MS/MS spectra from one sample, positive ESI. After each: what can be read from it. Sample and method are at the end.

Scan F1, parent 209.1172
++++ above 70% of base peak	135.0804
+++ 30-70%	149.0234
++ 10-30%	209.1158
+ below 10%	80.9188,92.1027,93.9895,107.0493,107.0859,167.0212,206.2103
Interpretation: Ion formula C12H17O3+; adduct and structure open. May be an in-source fragment. (p = 0.99). Elutes at 0.9 min. CE 30.
Annotated peaks: 107.0493: C7H7O+; 107.0859: C8H11+; 135.0804: C9H11O+; 209.1158: precursor

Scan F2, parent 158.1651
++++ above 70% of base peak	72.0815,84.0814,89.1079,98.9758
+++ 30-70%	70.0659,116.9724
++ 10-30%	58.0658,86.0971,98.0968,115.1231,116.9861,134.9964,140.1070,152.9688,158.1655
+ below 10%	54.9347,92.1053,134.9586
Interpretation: Ion C8H20N3+, likely [M+H]+ of C8H19N3; structure open. (p = 0.92). Elutes at 0.9 min. CE 30.
Possible structures for C8H19N3 [M+H]+ (probability): 0.20 N'-[3-(aziridin-1-yl)propyl]propane-1,3-diamine, NCCCNCCCN1CC1; 0.12 NCC=CCNCCCCN (in silico); 0.68 something else
Annotated peaks: 58.0658: C3H8N+; 70.0659: C4H8N+; 72.0815: C4H10N+; 84.0814: C5H10N+; 86.0971: C5H12N+; 89.1079: C4H13N2+; 98.0968: C6H12N+; 115.1231: C6H15N2+; 158.1655: precursor

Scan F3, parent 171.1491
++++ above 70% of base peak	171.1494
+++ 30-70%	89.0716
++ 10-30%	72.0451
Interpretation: Ion C9H19N2O+, likely [M+H]+ of C9H18N2O; structure open. (p = 0.98). Elutes at 1.0 min. CE 30.
Possible structures for C9H18N2O [M+H]+ (probability): 0.23 3-Cyclohexyl-1,1-dimethylurea, CN(C)C(=O)NC1CCCCC1; 0.77 something else
Annotated peaks: 72.0451: C3H6NO+; 89.0716: C3H9N2O+; 171.1494: precursor

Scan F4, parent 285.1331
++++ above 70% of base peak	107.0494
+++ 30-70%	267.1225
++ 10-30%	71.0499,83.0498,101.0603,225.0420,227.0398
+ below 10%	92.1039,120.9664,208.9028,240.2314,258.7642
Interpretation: Ion C14H21O6+, likely [M+H]+ of C14H20O6; structure open. Class: Fatty Acyls. (p = 0.95). Elutes at 1.0 min. CE 30.
Possible structures for C14H20O6 [M+H]+ (probability): 0.18 O=C(CCc1ccc(O)cc1)OCC(CO)(CO)CO (in silico); 0.82 something else
Annotated peaks: 71.0499: C4H7O+; 83.0498: C5H7O+; 101.0603: C5H9O2+; 107.0494: C7H7O+; 267.1225: C14H19O5+

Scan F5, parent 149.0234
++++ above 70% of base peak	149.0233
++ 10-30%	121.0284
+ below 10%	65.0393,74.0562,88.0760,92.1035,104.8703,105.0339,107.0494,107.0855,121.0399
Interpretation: Ion formula C8H5O3+; adduct and structure open. (p = 1.00). Elutes at 1.0 min. CE 30.
Annotated peaks: 65.0393: C5H5+; 105.0339: C7H5O+; 121.0284: C7H5O2+; 149.0233: precursor

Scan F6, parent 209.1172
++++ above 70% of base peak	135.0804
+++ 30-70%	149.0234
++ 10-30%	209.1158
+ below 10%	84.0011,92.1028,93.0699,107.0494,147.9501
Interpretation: Ion formula C12H17O3+; adduct and structure open. May be an in-source fragment. (p = 0.99). Elutes at 1.0 min. CE 30.
Annotated peaks: 107.0494: C7H7O+; 135.0804: C9H11O+; 209.1158: precursor

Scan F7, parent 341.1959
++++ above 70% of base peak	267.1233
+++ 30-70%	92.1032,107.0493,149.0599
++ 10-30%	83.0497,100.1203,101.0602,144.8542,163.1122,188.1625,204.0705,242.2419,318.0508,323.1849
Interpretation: Ion C18H29O6+, likely [M+H]+ of C18H28O6; structure open. (p = 0.94). Elutes at 1.0 min. CE 30.
Possible structures for C18H28O6 [M+H]+ (probability): 0.21 CC(C)(C)c1cc(CCC(=O)OCC(CO)(CO)CO)ccc1O (in silico); 0.79 something else
Annotated peaks: 83.0497: C5H7O+; 101.0602: C5H9O2+; 107.0493: C7H7O+; 149.0599: C9H9O2+; 163.1122: C11H15O+; 267.1233: C14H19O5+

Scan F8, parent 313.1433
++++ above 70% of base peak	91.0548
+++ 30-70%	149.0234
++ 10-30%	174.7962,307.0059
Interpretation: Benzyl butyl phthalate, CCCCOC(=O)c1ccccc1C(=O)OCc1ccccc1 or a close isomer (C19H20O4, [M+H]+). (p = 0.95). Elutes at 1.1 min. CE 30.
Possible structures for C19H20O4 [M+H]+ (probability): 0.95 Benzyl butyl phthalate, CCCCOC(=O)c1ccccc1C(=O)OCc1ccccc1; 0.05 something else
Annotated peaks: 91.0548: C7H7+; 149.0234: C8H5O3+

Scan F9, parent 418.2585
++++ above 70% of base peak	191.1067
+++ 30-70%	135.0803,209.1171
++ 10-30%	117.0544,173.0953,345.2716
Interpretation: Ion C24H36NO5+, likely [M+NH4]+ of C24H32O5; structure open. Class: Benzene and substituted derivatives. (p = 0.99). Elutes at 1.1 min. CE 30.
Possible structures for C24H32O5 [M+NH4]+ (probability): 0.27 CCCOCC(O)COc1ccc(C(C)(C)c2ccc(OCC3CO3)cc2)cc1; 0.16 CC(C)OCC(O)COc1ccc(C(C)(C)c2ccc(OCC3CO3)cc2)cc1 (in silico); 0.57 something else
Annotated peaks: 117.0544: C5H9O3+; 135.0803: C9H11O+; 191.1067: C12H15O2+; 209.1171: C12H17O3+

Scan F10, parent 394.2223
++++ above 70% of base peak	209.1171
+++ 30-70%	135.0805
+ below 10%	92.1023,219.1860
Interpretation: [M+NH4]+ of C21H28O6: Bisphenol A bis(2,3-dihydroxypropyl) ether, CC(C)(c1ccc(OCC(O)CO)cc1)c1ccc(OCC(O)CO)cc1. Class: Benzene and substituted derivatives. (p = 0.93). Elutes at 1.1 min. CE 30.
Possible structures for C21H28O6 [M+NH4]+ (probability): 0.93 Bisphenol A bis(2,3-dihydroxypropyl) ether, CC(C)(c1ccc(OCC(O)CO)cc1)c1ccc(OCC(O)CO)cc1; 0.07 something else
Annotated peaks: 135.0805: C9H11O+; 209.1171: C12H17O3+

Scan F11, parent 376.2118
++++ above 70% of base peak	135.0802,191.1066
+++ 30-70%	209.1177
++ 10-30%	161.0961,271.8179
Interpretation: Ion formula C21H30NO5+; adduct and structure open. Class: Benzene and substituted derivatives. (p = 1.00). Elutes at 1.2 min. CE 30.
Annotated peaks: 135.0802: C9H11O+; 161.0961: C11H13O+; 191.1066: C12H15O2+; 209.1177: C12H17O3+

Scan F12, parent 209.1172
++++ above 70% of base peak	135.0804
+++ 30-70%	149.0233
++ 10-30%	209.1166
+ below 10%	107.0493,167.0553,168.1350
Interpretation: Ion formula C12H17O3+; adduct and structure open. May be an in-source fragment. (p = 0.99). Elutes at 1.2 min. CE 30.
Annotated peaks: 135.0804: C9H11O+; 209.1166: precursor

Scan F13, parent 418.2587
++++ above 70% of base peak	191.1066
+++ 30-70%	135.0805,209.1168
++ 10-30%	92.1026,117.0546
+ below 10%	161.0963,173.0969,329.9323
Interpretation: Ion C24H36NO5+, likely [M+NH4]+ of C24H32O5; structure open. Class: Benzene and substituted derivatives. (p = 0.99). Elutes at 1.3 min. CE 30.
Possible structures for C24H32O5 [M+NH4]+ (probability): 0.27 CCCOCC(O)COc1ccc(C(C)(C)c2ccc(OCC3CO3)cc2)cc1; 0.16 CC(C)OCC(O)COc1ccc(C(C)(C)c2ccc(OCC3CO3)cc2)cc1 (in silico); 0.57 something else
Annotated peaks: 117.0546: C5H9O3+; 135.0805: C9H11O+; 161.0963: C11H13O+; 173.0969: C12H13O+; 191.1066: C12H15O2+

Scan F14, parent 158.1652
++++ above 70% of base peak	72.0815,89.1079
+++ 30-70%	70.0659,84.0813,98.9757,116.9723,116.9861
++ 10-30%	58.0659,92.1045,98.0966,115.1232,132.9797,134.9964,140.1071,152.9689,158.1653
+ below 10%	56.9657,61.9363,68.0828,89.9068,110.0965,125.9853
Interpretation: Ion C8H20N3+, likely [M+H]+ of C8H19N3; structure open. (p = 0.92). Elutes at 1.3 min. CE 30.
Possible structures for C8H19N3 [M+H]+ (probability): 0.20 N'-[3-(aziridin-1-yl)propyl]propane-1,3-diamine, NCCCNCCCN1CC1; 0.12 NCC=CCNCCCCN (in silico); 0.68 something else
Annotated peaks: 58.0659: C3H8N+; 70.0659: C4H8N+; 72.0815: C4H10N+; 84.0813: C5H10N+; 89.1079: C4H13N2+; 98.0966: C6H12N+; 115.1232: C6H15N2+; 158.1653: precursor

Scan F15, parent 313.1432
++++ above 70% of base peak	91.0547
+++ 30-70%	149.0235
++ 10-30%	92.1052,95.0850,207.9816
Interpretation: Benzyl butyl phthalate, CCCCOC(=O)c1ccccc1C(=O)OCc1ccccc1 or a close isomer (C19H20O4, [M+H]+). (p = 0.94). Elutes at 1.3 min. CE 30.
Possible structures for C19H20O4 [M+H]+ (probability): 0.94 Benzyl butyl phthalate, CCCCOC(=O)c1ccccc1C(=O)OCc1ccccc1; 0.06 something else
Annotated peaks: 91.0547: C7H7+; 95.0850: C7H11+; 149.0235: C8H5O3+

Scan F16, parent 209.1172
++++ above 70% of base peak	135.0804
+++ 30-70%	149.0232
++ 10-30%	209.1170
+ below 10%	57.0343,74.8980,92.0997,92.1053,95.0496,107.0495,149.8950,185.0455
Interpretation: Ion formula C12H17O3+; adduct and structure open. May be an in-source fragment. (p = 0.99). Elutes at 1.4 min. CE 30.
Annotated peaks: 107.0495: C7H7O+; 135.0804: C9H11O+; 209.1170: precursor

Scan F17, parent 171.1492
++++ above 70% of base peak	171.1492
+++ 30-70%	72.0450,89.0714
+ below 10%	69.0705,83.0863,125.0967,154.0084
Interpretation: Ion C9H19N2O+, likely [M+H]+ of C9H18N2O; structure open. (p = 0.88). Elutes at 1.4 min. CE 30.
Possible structures for C9H18N2O [M+H]+ (probability): 0.14 3-Cyclohexyl-1,1-dimethylurea, CN(C)C(=O)NC1CCCCC1; 0.86 something else
Annotated peaks: 69.0705: C5H9+; 72.0450: C3H6NO+; 83.0863: C6H11+; 89.0714: C3H9N2O+; 125.0967: C8H13O+; 171.1492: precursor

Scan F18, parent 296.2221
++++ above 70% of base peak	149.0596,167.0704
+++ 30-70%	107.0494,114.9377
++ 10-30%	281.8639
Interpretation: Ion formula C17H30NO3+; adduct and structure open. (p = 0.98). Elutes at 1.4 min. CE 30.
Annotated peaks: 107.0494: C7H7O+; 149.0596: C9H9O2+; 167.0704: C9H11O3+

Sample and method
Source: Homo sapiens
Instrument: Thermo Q Exactive Orbitrap
Method: lipidomics, positive mode
Extract: MeOH:MeCN:H2O (5:3:2)
Material: cultured CD34+-derived reticulocytes
Title: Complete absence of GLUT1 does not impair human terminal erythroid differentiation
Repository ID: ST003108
